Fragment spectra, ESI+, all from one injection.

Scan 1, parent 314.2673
76.0757 (14)
79.0542 (15) [C6H7+]
81.0699 (17) [C6H9+]
83.0854 (13) [C6H11+]
85.1011 (13) [C6H13+]
93.0696 (5) [C7H9+]
95.0853 (27) [C7H11+]
97.0645 (10) [C6H9O+]
97.1009 (7) [C7H13+]
107.0853 (6) [C8H11+]
109.1010 (26) [C8H13+]
121.1008 (14) [C9H13+ (loss of C9H23NO3)]
123.1161 (8) [C9H15+ (loss of C9H21NO3)]
135.1166 (14) [C10H15+ (loss of C8H21NO3)]
183.1740 (36) [C12H23O+ (loss of C6H13NO2)]
233.2258 (16) [C17H29+ (loss of CH7NO3)]
243.2120 (7)
251.2363 (33) [C17H31O+ (loss of CH5NO2)]
261.2207 (8) [C18H29O+ (loss of 2 H2O + NH3)]
279.2309 (97) [C18H31O2+ (loss of H2O + NH3)]
297.2414 (100) [C18H33O3+ (loss of NH3)]
Composition C18H36NO3+; not identified further. RT 6.0 min.

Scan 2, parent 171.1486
83.0854 (10) [C6H11+ (loss of C3H8N2O)]
89.0708 (57) [C3H9N2O+ (loss of C6H10)]
100.1119 (13) [C6H14N+ (loss of C3H5NO)]
111.0805 (6) [C7H11O+ (loss of C2H8N2)]
147.9689 (4)
171.1489 (100) [C9H19N2O+ precursor]
C9H19N2O+; most likely C9H18N2O as [M+H]+. No structure assigned. RT 7.0 min.
Candidates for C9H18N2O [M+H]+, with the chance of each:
  1-Cyclohexyl-3-ethylurea, CCNC(=O)NC1CCCCC1: 0.23
  2-amino-N-cyclohexylpropanamide, CC(N)C(=O)NC1CCCCC1: 0.07
  other: 0.70

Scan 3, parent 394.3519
85.1011 (15) [C6H13+]
89.0596 (100)
107.0702 (8) [C4H11O3+]
133.0856 (49)
151.0961 (9) [C6H15O4+]
177.1118 (11)
195.1222 (56) [C8H19O5+ (loss of C13H29N)]
353.1715 (5)
377.3254 (43) [C21H45O5+ (loss of NH3)]
C21H48NO5+; most likely C21H44O5 as [M+NH4]+. No structure assigned. Class: Organooxygen compounds. RT 6.2 min.
Candidates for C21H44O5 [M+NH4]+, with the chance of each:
  2-[2-[2-(2-tridecoxyethoxy)ethoxy]ethoxy]ethanol, CCCCCCCCCCCCCOCCOCCOCCOCCO: 0.13
  2-[2-[2-(2-tridecan-7-yloxyethoxy)ethoxy]ethoxy]ethanol, CCCCCCC(CCCCCC)OCCOCCOCCOCCO: 0.06
  CCCCCCCCCCCC(C)OCCOCCOCCOCCO (in silico): 0.04
  other: 0.77

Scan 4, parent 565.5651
281.2943 (32) [C18H37N2+]
282.2784 (100) [C18H36NO+]
299.3048 (22) [C18H39N2O+]
309.3254 (32) [C20H41N2+]
310.3094 (96) [C20H40NO+]
327.3363 (19) [C20H43N2O+]
565.5658 (14) [C36H73N2O2+ precursor]
Composition C36H73N2O2+; not identified further. Class: Fatty Acyls. RT 8.0 min.

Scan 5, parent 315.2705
77.0057 (6) [C2H5OS+]
81.0699 (4) [C6H9+]
83.0855 (11) [C6H11+]
85.1011 (3) [C6H13+]
87.0263 (3) [C4H7S+]
91.0211 (5) [C3H7OS+]
95.0853 (4) [C7H11+]
97.0643 (1) [C6H9O+]
97.1010 (11) [C7H13+]
101.0419 (1) [C5H9S+]
109.1009 (2) [C8H13+]
111.1167 (4) [C8H15+]
115.0576 (2) [C6H11S+]
123.1166 (1) [C9H15+ (loss of C10H24OS)]
169.0862 (1)
227.1825 (1) [C14H27S+ (loss of C5H12O)]
245.1929 (1) [C14H29OS+ (loss of C5H10)]
297.2595 (1) [C19H37S+ (loss of H2O)]
315.2709 (100) [C19H39OS+ precursor]
C19H39OS+; most likely C19H38OS as [M+H]+. No structure assigned. RT 6.8 min.

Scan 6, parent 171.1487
83.0855 (12) [C6H11+ (loss of C3H8N2O)]
89.0708 (62) [C3H9N2O+ (loss of C6H10)]
93.0693 (3) [C7H9+ (loss of C2H10N2O)]
100.1119 (24) [C6H14N+ (loss of C3H5NO)]
111.0801 (6) [C7H11O+ (loss of C2H8N2)]
147.9683 (5)
171.1488 (100) [C9H19N2O+ precursor]
C9H19N2O+; most likely C9H18N2O as [M+H]+. No structure assigned. RT 7.3 min.
Candidates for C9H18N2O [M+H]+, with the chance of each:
  1-Cyclohexyl-3-ethylurea, CCNC(=O)NC1CCCCC1: 0.24
  2-amino-N-cyclohexylpropanamide, CC(N)C(=O)NC1CCCCC1: 0.07
  other: 0.69

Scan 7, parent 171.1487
83.0855 (11) [C6H11+ (loss of C3H8N2O)]
89.0708 (67) [C3H9N2O+ (loss of C6H10)]
93.0696 (3) [C7H9+ (loss of C2H10N2O)]
100.1119 (17) [C6H14N+ (loss of C3H5NO)]
111.0801 (7) [C7H11O+ (loss of C2H8N2)]
147.9690 (5)
171.1488 (100) [C9H19N2O+ precursor]
C9H19N2O+; most likely C9H18N2O as [M+H]+. No structure assigned. RT 7.2 min.
Candidates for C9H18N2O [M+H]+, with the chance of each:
  1-Cyclohexyl-3-ethylurea, CCNC(=O)NC1CCCCC1: 0.23
  2-amino-N-cyclohexylpropanamide, CC(N)C(=O)NC1CCCCC1: 0.07
  other: 0.70

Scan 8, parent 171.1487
83.0855 (10) [C6H11+ (loss of C3H8N2O)]
89.0708 (70) [C3H9N2O+ (loss of C6H10)]
100.1119 (23) [C6H14N+ (loss of C3H5NO)]
111.0801 (5) [C7H11O+ (loss of C2H8N2)]
147.9688 (7)
171.1489 (100) [C9H19N2O+ precursor]
C9H19N2O+; most likely C9H18N2O as [M+H]+. No structure assigned. RT 7.4 min.
Candidates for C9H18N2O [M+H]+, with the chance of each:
  1-Cyclohexyl-3-ethylurea, CCNC(=O)NC1CCCCC1: 0.24
  2-amino-N-cyclohexylpropanamide, CC(N)C(=O)NC1CCCCC1: 0.07
  other: 0.69

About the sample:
Source: Homo sapiens
Mass spectrometer: Q Exactive
Method: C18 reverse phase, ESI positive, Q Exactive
Extract: methanol-water (1:1)
Clinical group: no disease reported
Material: tooth powder
Title: phase2 1000 teeth
Keywords: Teeth, Stains
